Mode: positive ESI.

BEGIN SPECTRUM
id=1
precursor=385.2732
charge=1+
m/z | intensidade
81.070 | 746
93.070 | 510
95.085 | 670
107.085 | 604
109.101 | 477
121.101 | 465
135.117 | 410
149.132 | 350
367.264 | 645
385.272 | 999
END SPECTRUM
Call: Composition C25H37O3+; not identified further. Confidence 1.00. Retention 12.2 min.
Annotated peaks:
81.070 C6H9+
93.070 C7H9+
95.085 C7H11+
107.085 C8H11+
109.101 C8H13+
135.117 C10H15+
149.132 C11H17+
367.264 C25H35O2+ (loss of H2O)
385.272 precursor

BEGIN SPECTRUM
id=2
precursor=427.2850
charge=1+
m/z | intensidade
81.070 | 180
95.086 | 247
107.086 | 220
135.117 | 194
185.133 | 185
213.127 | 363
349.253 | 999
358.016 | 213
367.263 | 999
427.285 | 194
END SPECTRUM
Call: Composition C27H39O4+; not identified further. Confidence 0.99. Retention 12.4 min.
Annotated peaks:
81.070 C6H9+
95.086 C7H11+
107.086 C8H11+
135.117 C10H15+
185.133 C14H17+
213.127 C15H17O+
349.253 C25H33O+ (loss of C2H6O3)
367.263 C25H35O2+ (loss of C2H4O2)
427.285 precursor

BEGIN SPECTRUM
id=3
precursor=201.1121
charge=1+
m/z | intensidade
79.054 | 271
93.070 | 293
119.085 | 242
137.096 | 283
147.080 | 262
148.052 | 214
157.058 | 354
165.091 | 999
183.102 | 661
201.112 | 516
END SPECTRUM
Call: C10H17O4+; most likely C10H16O4 as [M+H]+. No structure assigned. Confidence 0.91. Retention 12.2 min.
Annotated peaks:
79.054 C6H7+ (loss of C4H10O4)
93.070 C7H9+ (loss of C3H8O4)
119.085 C9H11+ (loss of CH6O4)
137.096 C9H13O+ (loss of CH2O2 + H2O)
147.080 C10H11O+ (loss of 3 H2O)
165.091 C10H13O2+ (loss of 2 H2O)
183.102 C10H15O3+ (loss of H2O)
201.112 precursor

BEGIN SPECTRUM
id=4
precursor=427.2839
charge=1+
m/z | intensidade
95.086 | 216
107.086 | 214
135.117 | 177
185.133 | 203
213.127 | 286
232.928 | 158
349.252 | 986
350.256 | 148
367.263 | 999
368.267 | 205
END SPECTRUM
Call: Composition C27H39O4+; not identified further. Confidence 0.99. Retention 12.2 min.
Annotated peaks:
95.086 C7H11+
107.086 C8H11+
135.117 C10H15+
185.133 C14H17+
213.127 C15H17O+
349.252 C25H33O+ (loss of C2H6O3)
367.263 C25H35O2+ (loss of C2H4O2)

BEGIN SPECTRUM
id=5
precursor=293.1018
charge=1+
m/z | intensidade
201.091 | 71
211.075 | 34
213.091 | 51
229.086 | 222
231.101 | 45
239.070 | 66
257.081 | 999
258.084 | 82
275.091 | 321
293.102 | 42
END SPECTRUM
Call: Altenuene, C15H16O6, [M+H]+, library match (level 2). SMILES COc1cc(O)c2c(c1)C1=CC(O)C(O)CC1(C)OC2=O. Retention 12.2 min.
Annotated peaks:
201.091 C13H13O2+ (loss of C2H4O4)
211.075 C14H11O2+ (loss of CH6O4)
213.091 C14H13O2+ (loss of CH4O4)
229.086 C14H13O3+ (loss of CH2O2 + H2O)
231.101 C14H15O3+ (loss of CH2O3)
239.070 C15H11O3+ (loss of 3 H2O)
257.081 C15H13O4+ (loss of 2 H2O)
275.091 C15H15O5+ (loss of H2O)
293.102 precursor

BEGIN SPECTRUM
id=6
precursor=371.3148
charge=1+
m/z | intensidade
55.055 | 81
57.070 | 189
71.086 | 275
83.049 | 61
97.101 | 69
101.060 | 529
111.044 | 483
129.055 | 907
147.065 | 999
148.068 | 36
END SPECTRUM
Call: Putatively Di(2-ethylhexyl) adipate (C22H42O4, [M+H]+): CCCCC(CC)COC(=O)CCCCC(=O)OCC(CC)CCCC. Retention 12.3 min.
Annotated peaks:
55.055 C4H7+
57.070 C4H9+ from *CCCC
71.086 C5H11+
101.060 C5H9O2+
111.044 C6H7O2+
129.055 C6H9O3+
147.065 C6H11O4+

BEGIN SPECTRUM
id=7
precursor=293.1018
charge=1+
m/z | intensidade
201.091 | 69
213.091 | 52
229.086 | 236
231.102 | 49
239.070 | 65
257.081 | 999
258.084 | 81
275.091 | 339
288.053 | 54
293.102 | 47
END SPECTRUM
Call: Altenuene, C15H16O6, [M+H]+, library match (level 2). SMILES c12cc(OC)cc(O)c1C(=O)OC1(C)CC(O)C(O)C=C21. Retention 12.5 min.
Annotated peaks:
201.091 C13H13O2+ (loss of C2H4O4)
213.091 C14H13O2+ (loss of CH4O4)
229.086 C14H13O3+ (loss of CH2O2 + H2O)
231.102 C14H15O3+ (loss of CH2O3)
239.070 C15H11O3+ (loss of 3 H2O)
257.081 C15H13O4+ (loss of 2 H2O)
275.091 C15H15O5+ (loss of H2O)
293.102 precursor

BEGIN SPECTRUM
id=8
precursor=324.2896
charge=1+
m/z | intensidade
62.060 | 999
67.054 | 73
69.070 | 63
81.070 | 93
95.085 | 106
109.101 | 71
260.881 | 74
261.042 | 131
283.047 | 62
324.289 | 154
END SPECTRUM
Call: Fragments are those of a N-acylethanolamine. Mass fits NAE 18:2, C20H37NO2, as [M+H]+. Retention 12.4 min.
Annotated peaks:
62.060 C2H8NO+
67.054 C5H7+
69.070 C5H9+
81.070 C6H9+
95.085 C7H11+
109.101 C8H13+
324.289 precursor

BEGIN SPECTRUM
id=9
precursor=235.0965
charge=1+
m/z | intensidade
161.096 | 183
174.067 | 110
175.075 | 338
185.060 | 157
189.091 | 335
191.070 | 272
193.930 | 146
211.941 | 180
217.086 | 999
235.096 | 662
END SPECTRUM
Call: C13H15O4+; most likely C13H14O4 as [M+H]+. No structure assigned. Confidence 0.86. Retention 12.5 min.
Annotated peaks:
161.096 C11H13O+ (loss of C2H2O3)
174.067 C11H10O2+•
175.075 C11H11O2+ (loss of C2H4O2)
185.060 C12H9O2+ (loss of CH6O2)
189.091 C12H13O2+ (loss of CH2O2)
191.070 C11H11O3+ (loss of C2H4O)
217.086 C13H13O3+ (loss of H2O)
235.096 precursor

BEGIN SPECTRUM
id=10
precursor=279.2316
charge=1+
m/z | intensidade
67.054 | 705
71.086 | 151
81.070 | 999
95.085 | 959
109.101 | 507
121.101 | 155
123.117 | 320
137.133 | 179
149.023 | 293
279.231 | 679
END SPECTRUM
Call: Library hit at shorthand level: FA 18:2;O | C18H32O3 | [M+H-H2O]+. Only the carbons, unsaturation and extra oxygens of the chain are known. Retention 12.5 min.
Annotated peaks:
67.054 C5H7+
71.086 C5H11+
81.070 C6H9+ (loss of C12H22O2)
95.085 C7H11+ (loss of C11H20O2)
109.101 C8H13+ (loss of C10H18O2)
123.117 C9H15+ (loss of C9H16O2)
137.133 C10H17+ (loss of C8H14O2)
279.231 precursor

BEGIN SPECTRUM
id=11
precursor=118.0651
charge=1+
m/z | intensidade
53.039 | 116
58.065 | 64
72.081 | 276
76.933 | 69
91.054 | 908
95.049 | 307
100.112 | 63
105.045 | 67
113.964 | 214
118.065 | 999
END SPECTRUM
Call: Composition C8H8N+; not identified further. Confidence 0.94. Retention 12.5 min.
Annotated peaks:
53.039 C4H5+ (loss of C4H3N)
91.054 C7H7+ (loss of HCN)
118.065 precursor

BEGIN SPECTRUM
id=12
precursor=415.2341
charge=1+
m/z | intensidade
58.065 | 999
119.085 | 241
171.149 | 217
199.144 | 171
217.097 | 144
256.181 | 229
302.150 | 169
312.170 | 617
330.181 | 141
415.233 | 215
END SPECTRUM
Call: [M+H]+ of C22H30N4O4. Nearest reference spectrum Tentoxin, c1ccccc1C=C1C(=O)NCC(=O)N(C)C(C)C(=O)NC(CC(C)C)C(=O)N1C; the fit is partial, so an isomer is as likely. Retention 12.3 min.
Annotated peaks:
58.065 C3H8N+
171.149 C9H19N2O+
199.144 C10H19N2O2+
217.097 C12H13N2O2+ (loss of C10H18N2O2)
256.181 C16H22N3+ (loss of C6H9NO4)
302.150 C16H20N3O3+ (loss of C6H11NO)
312.170 C18H22N3O2+ (loss of C4H9NO2)
330.181 C18H24N3O3+ (loss of C4H7NO)
415.233 precursor

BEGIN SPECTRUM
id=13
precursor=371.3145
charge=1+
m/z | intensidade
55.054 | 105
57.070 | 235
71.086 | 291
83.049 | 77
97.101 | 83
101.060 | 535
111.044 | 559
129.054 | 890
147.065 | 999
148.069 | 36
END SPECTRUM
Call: Putatively Di(2-ethylhexyl) adipate (C22H42O4, [M+H]+): CCCCC(CC)COC(=O)CCCCC(=O)OCC(CC)CCCC. Retention 12.2 min.
Annotated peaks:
55.054 C4H7+
57.070 C4H9+ from *CCCC
71.086 C5H11+
83.049 C5H7O+
101.060 C5H9O2+
111.044 C6H7O2+
129.054 C6H9O3+
147.065 C6H11O4+

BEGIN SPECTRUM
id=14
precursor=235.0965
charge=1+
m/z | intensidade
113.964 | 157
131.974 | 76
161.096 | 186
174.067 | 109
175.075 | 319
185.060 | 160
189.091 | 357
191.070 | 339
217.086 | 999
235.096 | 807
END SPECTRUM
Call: C13H15O4+; most likely C13H14O4 as [M+H]+. No structure assigned. Confidence 0.83. Retention 12.3 min.
Annotated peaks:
161.096 C11H13O+ (loss of C2H2O3)
174.067 C11H10O2+•
175.075 C11H11O2+ (loss of C2H4O2)
185.060 C12H9O2+ (loss of CH6O2)
189.091 C12H13O2+ (loss of CH2O2)
191.070 C11H11O3+ (loss of C2H4O)
217.086 C13H13O3+ (loss of H2O)
235.096 precursor

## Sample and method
Source: Alternaria
Mass spectrometer: Q Exactive
Study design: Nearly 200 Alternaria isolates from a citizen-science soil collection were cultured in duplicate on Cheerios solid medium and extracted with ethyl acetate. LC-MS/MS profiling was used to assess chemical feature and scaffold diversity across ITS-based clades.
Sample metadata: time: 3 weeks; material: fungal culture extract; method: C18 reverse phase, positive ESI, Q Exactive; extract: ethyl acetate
Project: Chemical and Genetic Fungal Diversity
